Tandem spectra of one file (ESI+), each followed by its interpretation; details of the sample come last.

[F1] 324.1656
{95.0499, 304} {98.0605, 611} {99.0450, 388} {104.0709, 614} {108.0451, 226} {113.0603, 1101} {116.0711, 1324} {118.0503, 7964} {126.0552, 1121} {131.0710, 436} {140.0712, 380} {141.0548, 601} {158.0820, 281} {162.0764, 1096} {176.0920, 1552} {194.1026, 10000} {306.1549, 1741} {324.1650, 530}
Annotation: Ion formula probably C13H26NO8+. Confidence 0.51. RT = 0.9 min.
Peak assignments: 98.0605 C5H8NO+; 104.0709 C4H10NO2+; 113.0603 C6H9O2+; 116.0711 C5H10NO2+; 118.0503 C4H8NO3+; 126.0552 C6H8NO2+ (loss of C7H18O6); 131.0710 C6H11O3+ (loss of C7H15NO5); 141.0548 C7H9O3+ (loss of C6H17NO5); 162.0764 C6H12NO4+ (loss of C7H14O4); 176.0920 C7H14NO4+ (loss of C6H12O4); 194.1026 C7H16NO5+ (loss of C6H10O3); 306.1549 C13H24NO7+ (loss of H2O); 324.1650 C13H26NO8+ (precursor)

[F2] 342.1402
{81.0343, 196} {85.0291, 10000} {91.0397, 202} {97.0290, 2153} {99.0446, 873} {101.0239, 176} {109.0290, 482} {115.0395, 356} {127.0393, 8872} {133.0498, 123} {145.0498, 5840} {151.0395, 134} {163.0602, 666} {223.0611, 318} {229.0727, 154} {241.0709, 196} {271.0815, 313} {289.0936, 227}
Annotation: Ion C12H24NO10+, likely [M+NH4]+ of C12H20O10; structure open. Confidence 1.00. RT = 0.6 min.
Structure candidates for C12H20O10 [M+NH4]+, most likely first: bis-fructose 2',1:2,1'-dianhydride, OCC1OC2(COC3(CO2)OC(CO)C(O)C3O)C(O)C1O, p=11%; OCC1OC(O)C(O)C(O)C1OC1OC2COC(C2O)C1O, p=10%; OCC1OC2OCC3(OCC(O)C(O)C3O)OC2C(O)C1O, p=10%; OCC1OC2OC3C(OC(CO)C(O)C3O)OC2C(O)C1O, p=10%; OCC1OC2OCC3(OC(CO)C(O)C3O)OC2C(O)C1O, p=9%; something else, p=50%
Peak assignments: 85.0291 C4H5O2+; 97.0290 C5H5O2+; 99.0446 C5H7O2+; 109.0290 C6H5O2+; 127.0393 C6H7O3+; 145.0498 C6H9O4+ (loss of C6H15NO6); 163.0602 C6H11O5+ (loss of C6H13NO5)

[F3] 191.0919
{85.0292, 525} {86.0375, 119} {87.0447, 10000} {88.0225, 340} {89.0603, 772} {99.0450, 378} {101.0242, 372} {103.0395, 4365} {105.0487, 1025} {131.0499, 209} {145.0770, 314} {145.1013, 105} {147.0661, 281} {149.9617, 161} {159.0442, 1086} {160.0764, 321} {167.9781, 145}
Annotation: Composition C8H15O5+; not identified further. Confidence 0.99. RT = 1.2 min.
Structure candidates for C8H14O5 [M+H]+, most likely first: 2-(1,3-dioxolan-2-ylmethoxymethyl)-1,3-dioxolane, C1COC(COCC2OCCO2)O1, p=31%; 2-[2-[2-(2-hydroxyethoxy)ethenoxy]ethenoxy]ethanol, OCCOC=COC=COCCO, p=4%; something else, p=65%
Peak assignments: 85.0292 C4H5O2+ (loss of C4H10O3); 87.0447 C4H7O2+ (loss of C4H8O3); 89.0603 C4H9O2+ (loss of C4H6O3); 103.0395 C4H7O3+ (loss of C4H8O2)

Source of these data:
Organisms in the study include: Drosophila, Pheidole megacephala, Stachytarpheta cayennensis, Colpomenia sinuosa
MS platform: Q Exactive
Material: seawater dissolved organic matter
Latitude and longitude as deposited: 21.59 N, 157.96 W
Method: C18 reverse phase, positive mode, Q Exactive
Extract: methanol (100%)
Data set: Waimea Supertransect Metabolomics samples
